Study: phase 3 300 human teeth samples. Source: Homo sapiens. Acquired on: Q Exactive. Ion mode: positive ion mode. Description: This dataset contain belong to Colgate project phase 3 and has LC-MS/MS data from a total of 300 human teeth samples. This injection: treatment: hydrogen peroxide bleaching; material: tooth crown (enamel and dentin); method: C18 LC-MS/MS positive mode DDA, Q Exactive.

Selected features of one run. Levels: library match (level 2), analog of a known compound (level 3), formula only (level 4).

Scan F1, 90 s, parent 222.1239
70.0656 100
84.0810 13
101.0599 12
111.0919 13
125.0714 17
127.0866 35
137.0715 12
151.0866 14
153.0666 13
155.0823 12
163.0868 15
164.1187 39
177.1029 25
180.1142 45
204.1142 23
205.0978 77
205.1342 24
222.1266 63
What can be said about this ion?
Unassigned.

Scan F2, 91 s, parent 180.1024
70.0654 25 C4H8N+ loss of C6H6O2
94.0287 8 C5H4NO+ loss of C5H10O
105.0338 20 C7H5O+ loss of C3H9NO
107.0494 100 C7H7O+ loss of C3H7NO
111.0919 15
111.9685 11
114.0913 12 C6H12NO+ loss of C4H2O
120.0811 11 C8H10N+ loss of C2H4O2
134.0603 7 C8H8NO+ loss of C2H6O
135.0919 9
152.1073 10 C9H14NO+ loss of CO
153.1027 16
162.0550 7
162.0916 7 C10H12NO+ loss of H2O
163.0868 15
163.1231 10
164.1075 21
180.1012 62 C10H14NO2+ precursor
Annotation?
The ion is C10H14NO2+.

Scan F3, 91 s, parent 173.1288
72.0448 2
72.0812 3
84.0809 16 C5H10N+ loss of C3H7NO2
86.0966 100 C5H12N+ loss of C3H5NO2
97.0649 4
114.0916 5 C6H12NO+ loss of C2H5NO
126.0919 3
127.0751 2
128.1074 75 C7H14NO+ loss of CH3NO
145.1342 4 C7H17N2O+ loss of CO
154.0865 18
155.0902 4
156.1022 10 C8H14NO2+ loss of NH3
156.1387 12
Identity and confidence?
The ion is C8H17N2O2+. Likely class: Carboxylic acids and derivatives.

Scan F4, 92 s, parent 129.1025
55.0548 7 C4H7+ loss of C2H6N2O
58.0657 7 C3H8N+ loss of C3H5NO
69.0703 15 C5H9+ loss of CH4N2O
70.0654 4
71.0495 7 C4H7O+ loss of C2H6N2
72.0812 10 C4H10N+ loss of C2H3NO
73.0400 11 C2H5N2O+ loss of C4H8
82.0653 4 C5H8N+ loss of CH5NO
83.0857 9
84.0446 5 C4H6NO+ loss of C2H7N
86.0967 100 C5H12N+ loss of HNCO
87.0997 7
88.9528 8
91.1121 4
97.0077 8
101.9651 4
111.0805 6
129.1024 30 C6H13N2O+ precursor
Annotation?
The ion is C6H13N2O+.

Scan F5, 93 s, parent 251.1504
70.0655 49 C4H8N+ loss of C8H11N3O2
72.0811 32 C4H10N+ loss of C8H9N3O2
84.0810 6 C5H10N+ loss of C7H9N3O2
96.0811 5 C6H10N+ loss of C6H9N3O2
109.0764 25 C6H9N2+ loss of C6H10N2O2
110.0602 9 C6H8NO+ loss of C6H11N3O
113.0712 10 C5H9N2O+ loss of C7H10N2O
115.0871 14 C5H11N2O+ loss of C7H8N2O
127.0870 43 C6H11N2O+ loss of C6H8N2O
138.0553 7 C7H8NO2+ loss of C5H11N3
141.1024 7 C7H13N2O+ loss of C5H6N2O
153.0665 9 C7H9N2O2+ loss of C5H10N2
153.1025 5 C8H13N2O+ loss of C4H6N2O
196.1445 6 C10H18N3O+ loss of C2HNO
224.1397 100 C11H18N3O2+ loss of HCN
225.1433 6
233.1286 6
234.1253 6
Best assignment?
Best ion formula, uncertain: C12H19N4O2+. Likely class: Carboxylic acids and derivatives.

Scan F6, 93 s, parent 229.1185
70.0655 6 C4H8N+ loss of C6H9NO4
72.0812 100 C4H10N+ loss of C6H7NO4
84.0446 36 C4H6NO+ loss of C6H11NO3
86.0968 14 C5H12N+ loss of C5H5NO4
116.0708 6 C5H10NO2+ loss of C5H7NO2
118.0865 39 C5H12NO2+ loss of C5H5NO2
128.1073 9 C7H14NO+ loss of C3H3NO3
129.1027 23 C6H13N2O+ loss of C4H4O3
138.0915 5 C8H12NO+ loss of C2H5NO3
149.0602 3
155.1185 8 C8H15N2O+ loss of C2H2O3
157.0972 4
169.0974 4 C8H13N2O2+ loss of C2H4O2
183.1136 47 C9H15N2O2+ loss of CH2O2
184.0977 5 C9H14NO3+ loss of CH3NO
186.1249 4
211.1441 6
229.1146 5
Best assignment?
The ion is C10H17N2O4+. Likely class: Carboxylic acids and derivatives.
Chance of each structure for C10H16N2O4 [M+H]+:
- Pyroglutamylvaline, CC(C)C(NC(=O)C1CCC(=O)N1)C(=O)O: 0.29
- 3-(3,6-dioxo-5-propan-2-ylpiperazin-2-yl)propanoic acid, CC(C)C1NC(=O)C(CCC(=O)O)NC1=O: 0.07
- other: 0.64

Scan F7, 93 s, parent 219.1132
86.0966 4
111.0553 3
128.1072 11
150.0912 2
156.1023 4
174.1283 7
189.1027 100 C11H13N2O+ loss of CH2O
190.1064 6
191.1181 2
201.1029 3
202.0977 3
219.1121 18 C12H15N2O2+ precursor
Identity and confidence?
C12H15N2O2+; most likely C12H14N2O2 as [M+H]+. No structure assigned.

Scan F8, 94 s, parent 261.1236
68.0499 9 C4H6N+ loss of C10H11NO3
70.0655 9 C4H8N+ loss of C10H9NO3
72.0811 3
86.0602 51 C4H8NO+ loss of C10H9NO2
114.0551 6 C5H8NO2+ loss of C9H9NO
120.0812 100 C8H10N+ loss of C6H7NO3
121.0844 4
127.0867 4
129.1027 4
131.0494 4 C9H7O+ loss of C5H10N2O2
169.0858 4
170.0686 7
170.0967 6 C12H12N+ loss of C2H5NO3
187.1232 7 C12H15N2+ loss of C2H2O3
215.1185 17 C13H15N2O+ loss of CH2O2
216.0999 2
233.1285 12
261.1235 59 C14H17N2O3+ precursor
Which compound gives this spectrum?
[M+H]+ of C14H16N2O3. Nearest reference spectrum cyclo(-L-Phe-D-6-Hyp), O=C1C(Cc2ccccc2)NC(=O)C2(O)CCCN12; the fit is partial, so an isomer is as likely. The spectrum does not separate it from cyclo(Phe-4-Hyp) (O=C1NC(Cc2ccccc2)C(=O)N2CC(O)CC12).

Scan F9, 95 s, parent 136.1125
81.0449 3
91.0544 100 C7H7+ loss of C2H7N
94.0290 30
94.0652 4
96.0444 4
108.0811 3
119.0860 14 C9H11+ loss of NH3
136.1126 38 C9H14N+ precursor
Which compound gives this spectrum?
The ion is C9H14N+. Likely class: Benzene and substituted derivatives.

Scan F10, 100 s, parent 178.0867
84.0445 11 C4H6NO+ loss of C6H6O
85.0763 6
94.0651 4 C6H8N+ loss of C4H4O2
105.0335 7 C7H5O+ loss of C3H7NO
105.0450 8
108.0448 8 C6H6NO+ loss of C4H6O
137.0712 10
148.0761 100 C9H10NO+ loss of CH2O
149.0238 4
149.0706 5
150.0920 5 C9H12NO+ loss of CO
151.0868 6
159.0916 4
160.0759 44 C10H10NO+ loss of H2O
160.1119 4
161.0711 8
161.1076 9
178.0848 43 C10H12NO2+ precursor
Which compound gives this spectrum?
The ion is C10H12NO2+.

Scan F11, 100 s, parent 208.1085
70.0656 100 C4H8N+ loss of C6H6N2O2
84.0810 8 C5H10N+ loss of C5H4N2O2
94.0289 6 C5H4NO+ loss of C5H10N2O
109.0763 12 C6H9N2+ loss of C4H5NO2
110.0720 4 C5H8N3+ loss of C5H6O2
112.1125 5 C7H14N+ loss of C3N2O2
115.0870 7 C5H11N2O+ loss of C5H3NO
120.0811 82 C8H10N+ loss of C2H4N2O2
141.0662 5 C6H9N2O2+ loss of C4H5N
146.0601 5 C9H8NO+ loss of CH6N2O
148.1121 6
163.0867 35 C9H11N2O+ loss of CH3NO
165.1024 14 C9H13N2O+ loss of HNCO
181.1699 5
190.1225 21
191.0823 8 C10H11N2O2+ loss of NH3
191.1177 15
208.1089 8 C10H14N3O2+ precursor
Identity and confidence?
C10H14N3O2+; most likely C10H13N3O2 as [M+H]+. No structure assigned.

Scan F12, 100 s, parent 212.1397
70.0656 100 C4H8N+ loss of C6H10N2O2
72.0812 39 C4H10N+ loss of C6H8N2O2
84.0810 10 C5H10N+ loss of C5H8N2O2
86.0966 9 C5H12N+ loss of C5H6N2O2
105.0335 17 C7H5O+ loss of C3H13N3O
113.0709 21 C5H9N2O+ loss of C5H9NO
149.0599 34
150.0638 11
150.0920 11 C9H12NO+ loss of CH6N2O
153.0657 9 C7H9N2O2+ loss of C3H9N
153.1028 11 C8H13N2O+ loss of C2H5NO
166.0869 14 C9H12NO2+ loss of CH6N2
167.1183 32 C9H15N2O+ loss of CH3NO
169.1340 63 C9H17N2O+ loss of HNCO
183.1497 28
193.0970 9
195.1136 42 C10H15N2O2+ loss of NH3
212.1410 34 C10H18N3O2+ precursor
Best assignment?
The ion is C10H18N3O2+.

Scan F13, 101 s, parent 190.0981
70.0655 89 C4H8N+ loss of C6H4N2O
105.9627 3
108.0557 4 C5H6N3+ loss of C5H6O
118.0651 3
120.0813 15 C8H10N+ loss of C2H2N2O
123.0922 12 C7H11N2+ loss of C3HNO
139.0506 5
149.0710 5 C8H9N2O+ loss of C2H3N
155.0703 3
162.1030 3
163.0864 5 C9H11N2O+ loss of HCN
163.1223 3
172.0879 3
172.1127 3
173.0704 5 C10H9N2O+ loss of NH3
173.1073 5
174.0558 5
190.0980 100 C10H12N3O+ precursor
Annotation?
Best ion formula, uncertain: C10H12N3O+.

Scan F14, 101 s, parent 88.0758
53.0392 7 C4H5+ loss of H2O + NH3
56.9653 5
60.0450 2
70.0655 100 C4H8N+ loss of H2O
71.0495 11 C4H7O+ loss of NH3
88.0759 80 C4H10NO+ precursor
Best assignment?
C4H10NO+; most likely C4H9NO as [M+H]+. No structure assigned.
Chance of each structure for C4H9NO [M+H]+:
- 3-aminobut-3-en-2-ol, C=C(N)C(C)O: 0.12
- 1-aminobut-3-en-1-ol, C=CCC(N)O: 0.04
- 2-methylazetidin-2-ol, CC1(O)CCN1: 0.04
- other: 0.80

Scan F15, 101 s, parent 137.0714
68.0500 100 C4H6N+ loss of C3H3NO
70.9423 13
72.0448 31 C3H6NO+ loss of C4H3N
84.0811 24
93.0700 15
94.0290 82 C5H4NO+ loss of C2H5N
94.0653 58 C6H8N+ loss of HNCO
96.0446 30 C5H6NO+ loss of C2H3N
96.0682 15
96.0810 15
97.0652 25 C6H9O+ loss of CN2
110.0600 29 C6H8NO+ loss of HCN
111.0556 20 C5H7N2O+ loss of C2H2
111.0637 31
111.0922 17
111.9687 32
112.0762 17
124.0399 70
Annotation?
The ion is C7H9N2O+.

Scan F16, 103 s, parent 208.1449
70.0655 100 C4H8N+ loss of C7H10N2O
82.0654 4
84.0811 10 C5H10N+ loss of C6H8N2O
109.0764 6 C6H9N2+ loss of C5H9NO
112.1122 5 C7H14N+ loss of C4H4N2O
120.0815 9 C8H10N+ loss of C3H8N2O
132.0815 4
137.1078 14 C8H13N2+ loss of C3H5NO
149.0716 4 C8H9N2O+ loss of C3H9N
163.0866 17 C9H11N2O+ loss of C2H7N
163.1236 7 C10H15N2+ loss of CH3NO
165.1031 7 C9H13N2O+ loss of C2H5N
181.1707 8
190.0863 4
190.1225 20
191.0815 16
191.1183 19 C11H15N2O+ loss of NH3
208.1459 77 C11H18N3O+ precursor
What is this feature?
The ion is C11H18N3O+.

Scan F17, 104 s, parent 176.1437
54.0210 1
54.9689 1
74.0669 1
84.0809 3 C5H10N+ loss of C7H8
95.0604 1
103.0293 1
105.0701 19 C8H9+ loss of C4H9N
109.0762 4
121.0762 2
128.9518 1
149.1072 1
152.8563 1
176.1435 100 C12H18N+ precursor
Best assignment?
The ion is C12H18N+.

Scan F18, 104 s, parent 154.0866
70.0656 16 C4H8N+ loss of C4H4O2
80.0496 16 C5H6N+ loss of C3H6O2
82.0652 16 C5H8N+ loss of C3H4O2
84.0810 32 C5H10N+ loss of C3H2O2
93.0702 19 C7H9+ loss of CH3NO2
94.0288 23 C5H4NO+ loss of C3H8O
95.0493 20 C6H7O+ loss of C2H5NO
97.0649 100 C6H9O+ loss of C2H3NO
108.0809 27 C7H10N+ loss of CH2O2
110.0841 32
110.0967 26 C7H12N+ loss of CO2
111.0808 38 C7H11O+ loss of HNCO
111.0916 19
112.0395 15 C5H6NO2+ loss of C3H6
112.0760 29 C6H10NO+ loss of C2H2O
126.0914 33 C7H12NO+ loss of CO
136.0761 66 C8H10NO+ loss of H2O
154.0870 94 C8H12NO2+ precursor
What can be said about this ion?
The ion is C8H12NO2+.

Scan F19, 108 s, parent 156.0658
70.0654 2
86.0965 2
95.0857 4
96.0445 16 C5H6NO+ loss of C2H4O2
97.0650 5 C6H9O+ loss of CHNO2
99.0442 3
110.0602 7 C6H8NO+ loss of CH2O2
110.0967 4
111.0804 2
125.0601 5
138.0554 100 C7H8NO2+ loss of H2O
138.0914 5
139.0590 3
156.0659 17 C7H10NO3+ precursor
Which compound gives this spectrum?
C7H10NO3+; most likely C7H9NO3 as [M+H]+. No structure assigned.
Chance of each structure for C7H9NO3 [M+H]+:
- 3-(5-oxo-1,2-dihydropyrrol-4-yl)propanoic acid, O=C(O)CCC1=CCNC1=O: 0.21
- 3-(5-methyl-1,3-oxazol-4-yl)propanoic acid, Cc1ocnc1CCC(=O)O: 0.05
- other: 0.74

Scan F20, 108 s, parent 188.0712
70.0656 5
81.0704 2
83.0859 4
109.0652 7
111.0808 16
118.0654 100 C8H8N+ loss of C3H2O2
119.0687 4
121.0768 2
123.0808 3
125.0967 12
128.1070 3
143.1183 3
146.0606 5 C9H8NO+ loss of C2H2O
153.0919 10
160.0764 4 C10H10NO+ loss of CO
161.0714 3
170.1175 3
188.0697 10 C11H10NO2+ precursor
Which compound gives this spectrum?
The ion is C11H10NO2+.

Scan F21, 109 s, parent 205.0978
109.0650 40 C7H9O+ loss of C4H4N2O
110.0684 5
118.0654 100 C8H8N+ loss of C3H5NO2
123.0806 14 C8H11O+ loss of C3H2N2O
130.0657 5 C9H8N+ loss of C2H5NO2
146.0600 6 C9H8NO+ loss of C2H5NO
149.0715 7 C8H9N2O+ loss of C3H4O
158.0604 5 C10H8NO+ loss of CH5NO
160.0761 13 C10H10NO+ loss of CH3NO
163.0871 5 C9H11N2O+ loss of C2H2O
169.0860 26
170.0899 6
177.1030 5 C10H13N2O+ loss of CO
187.0871 8 C11H11N2O+ loss of H2O
187.1232 4
188.0709 63 C11H10NO2+ loss of NH3
188.1073 8
205.0964 38 C11H13N2O2+ precursor
Best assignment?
The ion is C11H13N2O2+.

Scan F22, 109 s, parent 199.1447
57.0704 16 C4H9+ loss of C6H10N2O2
70.0655 5 C4H8N+ loss of C6H11NO2
72.0812 3
84.0812 3
85.0651 13 C5H9O+ loss of C5H10N2O
86.0967 6 C5H12N+ loss of C5H7NO2
98.0602 26 C5H8NO+ loss of C5H11NO
100.0757 3
115.0869 100 C5H11N2O+ loss of C5H8O
128.9509 4
129.1026 7 C6H13N2O+ loss of C4H6O
130.9665 3
140.1071 3
148.9771 3
171.0917 3
181.1337 12 C10H17N2O+ loss of H2O
182.1180 9 C10H16NO2+ loss of NH3
199.1449 13 C10H19N2O2+ precursor
What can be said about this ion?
The ion is C10H19N2O2+.

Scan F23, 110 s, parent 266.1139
70.0655 36 C4H8N+ loss of C8H8N2O4
80.0498 11 C5H6N+ loss of C7H10N2O4
84.0810 3
94.0289 24 C5H4NO+ loss of C7H12N2O3
105.0335 3
116.0709 100 C5H10NO2+ loss of C7H6N2O2
117.0743 5
123.0555 14 C6H7N2O+ loss of C6H9NO3
124.0761 3
127.0869 4 C6H11N2O+ loss of C6H5NO3
151.0506 21 C7H7N2O2+ loss of C5H9NO2
163.0751 3
173.0927 26 C7H13N2O3+ loss of C5H3NO
220.1080 3
221.1286 4
222.1235 5 C11H16N3O2+ loss of CO2
236.1389 7
248.1401 7
Which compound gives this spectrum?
C12H16N3O4+; most likely C12H15N3O4 as [M+H]+. No structure assigned. Likely class: Carboxylic acids and derivatives.
Chance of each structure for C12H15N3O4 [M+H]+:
- O=C(NCC(=O)N1CCCC1C(=O)O)c1ccc[nH]1 (in silico): 0.21
- other: 0.79

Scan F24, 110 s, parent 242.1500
69.0703 6 C5H9+ loss of C6H11N3O3
70.0655 22 C4H8N+ loss of C7H12N2O3
72.0813 13 C4H10N+ loss of C7H10N2O3
84.0446 18 C4H6NO+ loss of C7H14N2O2
84.0811 23 C5H10N+ loss of C6H10N2O3
86.0603 7 C4H8NO+ loss of C7H12N2O2
86.0967 100 C5H12N+ loss of C6H8N2O3
102.0917 9 C5H12NO+ loss of C6H8N2O2
113.0713 9 C5H9N2O+ loss of C6H11NO2
128.0823 18 C5H10N3O+ loss of C6H10O2
129.0660 19 C5H9N2O2+ loss of C6H11NO
129.1024 17 C6H13N2O+ loss of C5H7NO2
143.1181 10 C7H15N2O+ loss of C4H5NO2
169.1332 6 C9H17N2O+ loss of C2H3NO2
193.0976 28 C10H13N2O2+ loss of CH7NO
197.1290 57 C10H17N2O2+ loss of CH3NO
210.1240 45 C10H16N3O2+ loss of CH4O
225.1597 6
What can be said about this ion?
Best ion formula, uncertain: C11H20N3O3+. Likely class: Carboxylic acids and derivatives.

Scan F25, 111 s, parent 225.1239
70.0656 45 C4H8N+ loss of C7H9NO3
72.0810 18 C4H10N+ loss of C7H7NO3
84.0446 19 C4H6NO+ loss of C7H11NO2
84.0808 30 C5H10N+ loss of C6H7NO3
86.0603 14 C4H8NO+ loss of C7H9NO2
86.0967 56 C5H12N+ loss of C6H5NO3
98.0600 14 C5H8NO+ loss of C6H9NO2
100.0760 12 C5H10NO+ loss of C6H7NO2
138.0917 18 C8H12NO+ loss of C3H5NO2
165.1027 26 C9H13N2O+ loss of C2H4O2
179.1189 43 C10H15N2O+ loss of CH2O2
180.1024 18 C10H14NO2+ loss of CH3NO
193.0982 34 C10H13N2O2+ loss of CH4O
197.1296 12 C10H17N2O2+ loss of CO
207.1132 100 C11H15N2O2+ loss of H2O
207.1486 32
208.0975 14 C11H14NO3+ loss of NH3
225.1242 93 C11H17N2O3+ precursor
Which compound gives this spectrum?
The ion is C11H17N2O3+.

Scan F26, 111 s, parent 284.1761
70.0656 26 C4H8N+
72.0811 2
82.0655 2
86.0603 3
86.0967 5 C5H12N+ loss of C12H10N2O
109.0763 100 C6H9N2+ loss of C11H13NO
110.0797 10
131.0819 6
175.0997 4
188.1075 41 C12H14NO+ loss of C5H8N2
189.1143 24
190.1202 4
215.1185 2
257.1651 65 C16H21N2O+ loss of HCN
258.1687 25
284.1779 4 C17H22N3O+ precursor
What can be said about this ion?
The ion is C17H22N3O+.

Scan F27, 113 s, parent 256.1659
70.0656 27 C4H8N+ loss of C8H14N2O3
72.0811 15 C4H10N+ loss of C8H12N2O3
84.0444 5 C4H6NO+ loss of C8H16N2O2
86.0603 78 C4H8NO+ loss of C8H14N2O2
86.0967 13 C5H12N+ loss of C7H10N2O3
98.0601 5 C5H8NO+ loss of C7H14N2O2
98.0966 5 C6H12N+ loss of C6H10N2O3
114.0916 17 C6H12NO+ loss of C6H10N2O2
115.0868 100 C5H11N2O+ loss of C7H11NO2
116.0905 5
129.0665 5 C5H9N2O2+ loss of C7H13NO
140.0715 8 C7H10NO2+ loss of C5H12N2O
143.0821 24 C6H11N2O2+ loss of C6H11NO
143.1181 6 C7H15N2O+ loss of C5H7NO2
149.0602 9 C9H9O2+ loss of C3H13N3O
171.0771 11 C7H11N2O3+ loss of C5H11N
197.1288 14 C10H17N2O2+ loss of C2H5NO
211.1443 7 C11H19N2O2+ loss of CH3NO
What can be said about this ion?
Best ion formula, uncertain: C12H22N3O3+. Likely class: Carboxylic acids and derivatives.

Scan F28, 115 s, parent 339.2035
70.0655 93 C4H8N+
71.0689 3
72.0811 5 C4H10N+
84.0809 6 C5H10N+
86.0602 25 C4H8NO+
86.0963 8 C5H12N+
100.0758 5 C5H10NO+
115.0871 8 C5H11N2O+
127.0870 18 C6H11N2O+
129.1025 4
143.0820 17 C6H11N2O2+ loss of C10H16N2O2
155.0813 15 C7H11N2O2+ loss of C9H16N2O2
167.0832 4
169.1339 100 C9H17N2O+ loss of C7H10N2O3
170.1379 8
171.0768 40 C7H11N2O3+ loss of C9H16N2O
183.0770 4 C8H11N2O3+ loss of C8H16N2O
226.1549 15 C11H20N3O2+ loss of C5H7NO2
What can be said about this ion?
C16H27N4O4+; most likely C16H26N4O4 as [M+H]+. No structure assigned.

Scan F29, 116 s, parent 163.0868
59.9017 1
87.8966 1
105.0337 16 C7H5O+ loss of C2H6N2
116.0711 1
118.0651 2 C8H8N+ loss of CH3NO
120.0808 1 C8H10N+ loss of HNCO
121.0761 1 C7H9N2+ loss of C2H2O
122.0604 3 C7H8NO+ loss of C2H3N
122.0838 1
134.0479 2 C7H6N2O+•
135.0923 2 C8H11N2+ loss of CO
136.0762 4 C8H10NO+ loss of HCN
145.0763 2 C9H9N2+ loss of H2O
146.0606 1 C9H8NO+ loss of NH3
163.0869 100 C9H11N2O+ precursor
Best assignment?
The ion is C9H11N2O+.
